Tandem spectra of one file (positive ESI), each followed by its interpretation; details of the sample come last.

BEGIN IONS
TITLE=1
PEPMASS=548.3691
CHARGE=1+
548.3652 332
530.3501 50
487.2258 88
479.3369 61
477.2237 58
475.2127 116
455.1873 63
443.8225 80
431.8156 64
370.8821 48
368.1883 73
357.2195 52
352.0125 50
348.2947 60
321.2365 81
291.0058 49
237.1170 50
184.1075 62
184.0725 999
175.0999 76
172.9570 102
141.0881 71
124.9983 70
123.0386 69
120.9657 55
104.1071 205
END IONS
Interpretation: Level 3: LPC 20:2 | C28H54NO7P | [M+H]+. Eluted at 7.1 min.

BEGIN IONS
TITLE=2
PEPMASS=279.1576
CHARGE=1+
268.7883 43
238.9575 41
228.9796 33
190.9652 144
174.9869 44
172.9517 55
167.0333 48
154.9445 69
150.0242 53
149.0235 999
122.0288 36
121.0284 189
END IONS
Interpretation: Ion C16H23O4+, likely [M+H]+ of C16H22O4; structure open. Likely class: Benzene and substituted derivatives. Confidence 0.90. Eluted at 7.3 min.
Structure candidates for C16H22O4 [M+H]+, most likely first: Octyl hydrogen phthalate, CCCCCCCCOC(=O)c1ccccc1C(=O)O, p=0.28; Diisobutyl phthalate, CC(C)COC(=O)c1ccccc1C(=O)OCC(C)C, p=0.11; Dibutyl phthalate, CCCCOC(=O)c1ccccc1C(=O)OCCCC, p=0.07; Butyl isobutyl phthalate, CCCCOC(=O)c1ccccc1C(=O)OCC(C)C, p=0.04; not listed, p=0.50

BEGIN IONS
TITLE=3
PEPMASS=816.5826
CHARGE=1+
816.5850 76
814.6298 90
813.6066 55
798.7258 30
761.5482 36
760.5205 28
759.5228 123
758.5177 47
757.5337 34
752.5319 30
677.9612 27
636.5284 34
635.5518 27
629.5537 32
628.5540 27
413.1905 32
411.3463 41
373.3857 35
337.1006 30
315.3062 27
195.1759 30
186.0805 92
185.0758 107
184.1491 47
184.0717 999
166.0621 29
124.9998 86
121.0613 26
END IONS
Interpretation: Ion formula C46H84NNaO7P+; adduct and structure open. Likely class: Glycerophospholipids. Another ion of the same compound would help confirm this. Confidence 0.91. Eluted at 11.1 min.

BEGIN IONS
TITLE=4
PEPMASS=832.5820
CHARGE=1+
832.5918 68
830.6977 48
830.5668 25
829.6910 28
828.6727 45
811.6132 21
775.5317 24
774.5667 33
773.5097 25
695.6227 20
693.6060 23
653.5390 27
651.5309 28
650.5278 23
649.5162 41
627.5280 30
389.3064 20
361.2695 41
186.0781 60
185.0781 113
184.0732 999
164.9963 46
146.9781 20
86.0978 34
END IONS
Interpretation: Ion formula C46H84NNaO8P+; adduct and structure open. Another ion of the same compound would help confirm this. Confidence 0.95. Eluted at 10.2 min.

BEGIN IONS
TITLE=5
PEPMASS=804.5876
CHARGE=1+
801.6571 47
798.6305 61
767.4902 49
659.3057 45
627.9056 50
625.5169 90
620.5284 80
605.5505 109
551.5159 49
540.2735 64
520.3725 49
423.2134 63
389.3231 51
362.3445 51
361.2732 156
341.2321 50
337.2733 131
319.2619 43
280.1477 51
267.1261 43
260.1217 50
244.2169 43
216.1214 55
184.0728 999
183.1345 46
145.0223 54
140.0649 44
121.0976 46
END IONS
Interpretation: Formula only (level 4): ion C47H83NO7P+; adduct uncertain. Eluted at 7.3 min.

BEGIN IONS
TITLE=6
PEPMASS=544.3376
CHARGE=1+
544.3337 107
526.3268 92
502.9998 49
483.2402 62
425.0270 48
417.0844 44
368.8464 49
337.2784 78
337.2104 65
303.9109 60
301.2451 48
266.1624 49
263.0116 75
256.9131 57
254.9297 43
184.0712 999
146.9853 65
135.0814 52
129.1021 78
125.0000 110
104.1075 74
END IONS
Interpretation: Ion C28H51NO7P+, likely [M+H]+ of C28H50NO7P; structure open. Likely class: Glycerophospholipids. Confidence 0.91. Eluted at 6.5 min.

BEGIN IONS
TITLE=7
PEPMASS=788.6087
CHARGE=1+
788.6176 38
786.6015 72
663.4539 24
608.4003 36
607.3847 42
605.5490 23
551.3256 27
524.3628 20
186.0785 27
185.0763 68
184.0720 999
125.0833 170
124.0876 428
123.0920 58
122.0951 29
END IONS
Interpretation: [M+H]+ of PC 36:1, C44H86NO8P. Confidence 0.94. Eluted at 13.0 min.

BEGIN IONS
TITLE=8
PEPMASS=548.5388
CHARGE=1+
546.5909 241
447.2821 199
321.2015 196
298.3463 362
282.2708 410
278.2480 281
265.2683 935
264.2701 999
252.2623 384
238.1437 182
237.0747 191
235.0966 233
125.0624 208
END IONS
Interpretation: Level 3: Cer 18:1;O2/18:0 | C36H71NO3 | [M+H-H2O]+. Eluted at 11.0 min.

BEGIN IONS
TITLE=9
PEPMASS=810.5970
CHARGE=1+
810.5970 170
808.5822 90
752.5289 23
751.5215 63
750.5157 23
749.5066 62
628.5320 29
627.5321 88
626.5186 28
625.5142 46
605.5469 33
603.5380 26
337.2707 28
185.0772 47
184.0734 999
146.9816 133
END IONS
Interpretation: Ion C46H85NO8P+, likely [M+H]+ of C46H84NO8P; structure open. Likely class: Glycerophospholipids. Confidence 0.97. Eluted at 10.3 min.

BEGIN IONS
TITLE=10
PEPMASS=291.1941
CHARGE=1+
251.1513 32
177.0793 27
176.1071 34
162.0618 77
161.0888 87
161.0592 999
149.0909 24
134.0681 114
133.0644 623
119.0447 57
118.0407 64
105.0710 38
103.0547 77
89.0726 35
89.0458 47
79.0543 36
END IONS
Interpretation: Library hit: Octinoxate; C18H26O3; [M+H]+; CCCCC(CC)COC(=O)C=Cc1ccc(OC)cc1. Eluted at 8.4 min.

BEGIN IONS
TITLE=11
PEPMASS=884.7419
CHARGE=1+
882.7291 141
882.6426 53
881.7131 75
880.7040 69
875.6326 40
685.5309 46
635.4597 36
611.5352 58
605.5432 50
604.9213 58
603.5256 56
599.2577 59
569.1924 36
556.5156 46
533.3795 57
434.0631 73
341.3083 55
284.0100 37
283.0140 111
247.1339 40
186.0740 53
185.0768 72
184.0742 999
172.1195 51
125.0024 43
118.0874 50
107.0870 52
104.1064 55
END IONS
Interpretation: [M+H]+ of PC O-44:2, C52H102NO7P (rule-based lipid annotation). Eluted at 9.3 min.

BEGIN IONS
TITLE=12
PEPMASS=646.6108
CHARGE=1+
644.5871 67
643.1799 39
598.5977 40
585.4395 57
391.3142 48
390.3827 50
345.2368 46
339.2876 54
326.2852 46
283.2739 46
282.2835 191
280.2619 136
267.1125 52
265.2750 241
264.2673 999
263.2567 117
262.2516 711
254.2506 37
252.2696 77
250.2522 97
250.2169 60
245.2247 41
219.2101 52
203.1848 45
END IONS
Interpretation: Ion C42H80NO3+, likely [M+H]+ of C42H79NO3; structure open. Likely class: Sphingolipids. Confidence 0.92. Eluted at 11.1 min.

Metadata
Sample origin: Homo sapiens
Acquired on: maXis
Run details: material: sputum; extract: ethyl acetate and methanol; clinical group: cystic fibrosis; method: Bruker maXis Impact II, C18 reversed-phase LC-MS/MS
Data set: Longitudinal CF Sputum Samples
